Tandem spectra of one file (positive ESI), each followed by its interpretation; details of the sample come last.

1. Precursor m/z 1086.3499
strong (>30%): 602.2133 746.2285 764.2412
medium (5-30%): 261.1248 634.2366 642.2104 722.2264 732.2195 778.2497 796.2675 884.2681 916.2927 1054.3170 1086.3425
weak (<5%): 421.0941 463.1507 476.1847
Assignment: Not annotated. Eluted at 5.0 min.

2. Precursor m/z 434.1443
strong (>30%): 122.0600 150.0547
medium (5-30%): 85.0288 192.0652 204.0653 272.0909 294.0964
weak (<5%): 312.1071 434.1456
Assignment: Ion formula C21H24NO9+; adduct and structure open. Class: Organooxygen compounds. Eluted at 4.8 min.
Annotated peaks: 85.0288 C4H5O2+; 122.0600 C7H8NO+; 150.0547 C8H8NO2+; 192.0652 C10H10NO3+; 204.0653 C11H10NO3+; 272.0909 C15H14NO4+; 294.0964 C14H16NO6+; 312.1071 C14H18NO7+; 434.1456 C21H24NO9+ precursor

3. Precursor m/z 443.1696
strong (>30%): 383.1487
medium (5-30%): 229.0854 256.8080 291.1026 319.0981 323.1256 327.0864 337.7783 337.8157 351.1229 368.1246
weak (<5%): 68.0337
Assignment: Ion formula C24H27O8+; adduct and structure open. Eluted at 4.6 min.
Annotated peaks: 229.0854 C14H13O3+; 291.1026 C19H15O3+; 327.0864 C18H15O6+; 351.1229 C21H19O5+ (C3H8O3 lost); 368.1246 C21H20O6+•; 383.1487 C22H23O6+ (C2H4O2 lost)

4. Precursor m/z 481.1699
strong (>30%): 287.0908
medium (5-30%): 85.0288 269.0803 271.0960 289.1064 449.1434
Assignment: Likely formula C23H28O11 ([M+H]+, ion C23H29O11+). Eluted at 4.8 min.
Annotated peaks: 85.0288 C4H5O2+; 269.0803 C16H13O4+; 271.0960 C16H15O4+; 287.0908 C16H15O5+; 289.1064 C16H17O5+; 449.1434 C22H25O10+ (CH4O lost)

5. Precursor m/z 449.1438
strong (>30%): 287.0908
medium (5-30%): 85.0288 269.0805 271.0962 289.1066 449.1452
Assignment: Best ion formula, uncertain: C22H25O10+. Eluted at 4.8 min.
Annotated peaks: 85.0288 C4H5O2+; 269.0805 C16H13O4+; 271.0962 C16H15O4+; 287.0908 C16H15O5+; 289.1066 C16H17O5+; 449.1452 C22H25O10+ precursor

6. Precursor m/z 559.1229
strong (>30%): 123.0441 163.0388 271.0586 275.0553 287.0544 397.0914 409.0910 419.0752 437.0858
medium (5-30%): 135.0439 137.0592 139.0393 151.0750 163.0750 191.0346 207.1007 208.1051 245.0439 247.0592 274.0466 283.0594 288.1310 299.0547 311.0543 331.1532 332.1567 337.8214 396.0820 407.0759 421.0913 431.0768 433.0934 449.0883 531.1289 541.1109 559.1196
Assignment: Ion formula C30H23O11+; adduct and structure open. Eluted at 4.1 min.
Annotated peaks: 123.0441 C7H7O2+; 135.0439 C8H7O2+; 137.0592 C8H9O2+; 139.0393 C7H7O3+; 151.0750 C9H11O2+; 163.0388 C9H7O3+; 163.0750 C10H11O2+; 191.0346 C10H7O4+; 245.0439 C13H9O5+; 247.0592 C13H11O5+; 274.0466 C14H10O6+•; 275.0553 C14H11O6+; 283.0594 C16H11O5+; 287.0544 C15H11O6+; 299.0547 C16H11O6+; 311.0543 C17H11O6+; 332.1567 C26H20+•; 397.0914 C21H17O8+; 407.0759 C22H15O8+; 409.0910 C22H17O8+; 419.0752 C23H15O8+; 421.0913 C23H17O8+; 431.0768 C24H15O8+; 433.0934 C24H17O8+; 437.0858 C23H17O9+; 449.0883 C24H17O9+; 531.1289 C29H23O10+ (CO lost); 541.1109 C30H21O10+ (H2O lost); 559.1196 C30H23O11+ precursor
Ranked candidates for C30H22O11 [M+H]+: OC1=Cc2c(O)cc3c(c2OC1c1ccc(O)c(O)c1)C1(CO3)c2c(O)cc(O)cc2OC1c1ccc(O)c(O)c1 (8%); O=C1Cc2c(O)cc3c(c2OC1c1ccc(O)c(O)c1)C1c2c(O)cc(O)cc2OC(c2ccc(O)cc2)(O3)C1O (in silico) (4%); not listed (88%)

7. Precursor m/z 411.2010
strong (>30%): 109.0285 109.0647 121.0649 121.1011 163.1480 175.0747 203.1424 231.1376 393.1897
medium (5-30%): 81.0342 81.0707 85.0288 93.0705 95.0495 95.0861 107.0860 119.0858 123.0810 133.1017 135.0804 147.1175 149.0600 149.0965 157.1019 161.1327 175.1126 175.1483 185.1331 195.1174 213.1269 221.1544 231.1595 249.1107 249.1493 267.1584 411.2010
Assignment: Best ion formula, uncertain: C21H31O8+. Eluted at 4.8 min.
Annotated peaks: 81.0342 C5H5O+; 81.0707 C6H9+; 85.0288 C4H5O2+; 93.0705 C7H9+; 95.0495 C6H7O+; 95.0861 C7H11+; 107.0860 C8H11+; 109.0285 C6H5O2+; 109.0647 C7H9O+; 119.0858 C9H11+; 121.0649 C8H9O+; 121.1011 C9H13+; 123.0810 C8H11O+; 133.1017 C10H13+; 135.0804 C9H11O+; 147.1175 C11H15+; 149.0600 C9H9O2+; 149.0965 C10H13O+; 157.1019 C12H13+; 161.1327 C12H17+; 163.1480 C12H19+; 175.0747 C11H11O2+; 175.1126 C12H15O+; 175.1483 C13H19+; 185.1331 C14H17+; 195.1174 C15H15+; 203.1424 C14H19O+; 213.1269 C15H17O+; 221.1544 C14H21O2+; 231.1376 C15H19O2+; 231.1595 C12H23O4+; 249.1493 C15H21O3+; 267.1584 C15H23O4+; 393.1897 C21H29O7+ (H2O lost); 411.2010 C21H31O8+ precursor

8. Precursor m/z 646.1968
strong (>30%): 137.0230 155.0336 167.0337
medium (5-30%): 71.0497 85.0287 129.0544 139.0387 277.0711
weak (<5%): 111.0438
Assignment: Likely formula C27H32O17 ([M+NH4]+, ion C27H36NO17+). Eluted at 3.9 min.
Annotated peaks: 71.0497 C4H7O+; 85.0287 C4H5O2+; 111.0438 C6H7O2+; 129.0544 C6H9O3+; 137.0230 C7H5O3+; 139.0387 C7H7O3+; 155.0336 C7H7O4+; 167.0337 C8H7O4+; 277.0711 C14H13O6+

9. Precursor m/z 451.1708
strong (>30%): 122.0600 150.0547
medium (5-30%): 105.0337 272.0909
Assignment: Likely formula C21H23NO9 ([M+NH4]+, ion C21H27N2O9+). Class: Organooxygen compounds. Eluted at 4.8 min.
Annotated peaks: 105.0337 C7H5O+; 122.0600 C7H8NO+; 150.0547 C8H8NO2+; 272.0909 C15H14NO4+

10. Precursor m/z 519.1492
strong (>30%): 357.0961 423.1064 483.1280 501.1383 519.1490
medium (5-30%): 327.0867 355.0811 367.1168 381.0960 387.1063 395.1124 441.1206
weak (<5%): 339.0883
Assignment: Likely formula C25H26O12 ([M+H]+, ion C25H27O12+). Eluted at 4.4 min.
Annotated peaks: 327.0867 C18H15O6+; 339.0883 C19H15O6+; 355.0811 C19H15O7+; 357.0961 C19H17O7+; 367.1168 C21H19O6+; 381.0960 C21H17O7+; 387.1063 C20H19O8+; 395.1124 C22H19O7+; 423.1064 C23H19O8+ (C2H8O4 lost); 441.1206 C23H21O9+ (C2H6O3 lost); 483.1280 C25H23O10+ (2 H2O lost); 501.1383 C25H25O11+ (H2O lost); 519.1490 C25H27O12+ precursor

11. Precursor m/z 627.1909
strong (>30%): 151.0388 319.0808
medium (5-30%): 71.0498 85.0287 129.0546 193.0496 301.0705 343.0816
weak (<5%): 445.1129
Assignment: Likely formula C28H34O16 ([M+H]+, ion C28H35O16+). Class: Flavonoids. Eluted at 4.0 min.
Annotated peaks: 71.0498 C4H7O+; 85.0287 C4H5O2+; 129.0546 C6H9O3+; 151.0388 C8H7O3+; 193.0496 C10H9O4+; 301.0705 C16H13O6+; 319.0808 C16H15O7+; 343.0816 C18H15O7+; 445.1129 C22H21O10+

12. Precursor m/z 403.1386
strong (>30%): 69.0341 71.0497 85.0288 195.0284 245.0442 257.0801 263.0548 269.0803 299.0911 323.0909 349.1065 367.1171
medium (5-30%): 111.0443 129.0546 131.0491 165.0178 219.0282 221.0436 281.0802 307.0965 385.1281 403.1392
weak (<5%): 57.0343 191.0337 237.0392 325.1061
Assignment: Likely formula C21H22O8 ([M+H]+, ion C21H23O8+). Eluted at 5.4 min.
Annotated peaks: 57.0343 C3H5O+; 69.0341 C4H5O+; 71.0497 C4H7O+; 85.0288 C4H5O2+; 111.0443 C6H7O2+; 129.0546 C6H9O3+; 131.0491 C9H7O+; 165.0178 C8H5O4+; 191.0337 C10H7O4+; 195.0284 C9H7O5+; 219.0282 C11H7O5+; 221.0436 C11H9O5+; 237.0392 C11H9O6+; 245.0442 C13H9O5+; 257.0801 C15H13O4+; 263.0548 C13H11O6+; 269.0803 C16H13O4+; 281.0802 C17H13O4+; 299.0911 C17H15O5+; 307.0965 C19H15O4+ (C2H8O4 lost); 323.0909 C19H15O5+ (C2H8O3 lost); 325.1061 C19H17O5+ (C2H6O3 lost); 349.1065 C21H17O5+ (3 H2O lost); 367.1171 C21H19O6+ (2 H2O lost); 385.1281 C21H21O7+ (H2O lost); 403.1392 C21H23O8+ precursor

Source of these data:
Organism or sample type: Ochna multiflora
MS platform: Orbitrap Fusion
Material: flower
Setting: botanical garden, adult live plants
Project: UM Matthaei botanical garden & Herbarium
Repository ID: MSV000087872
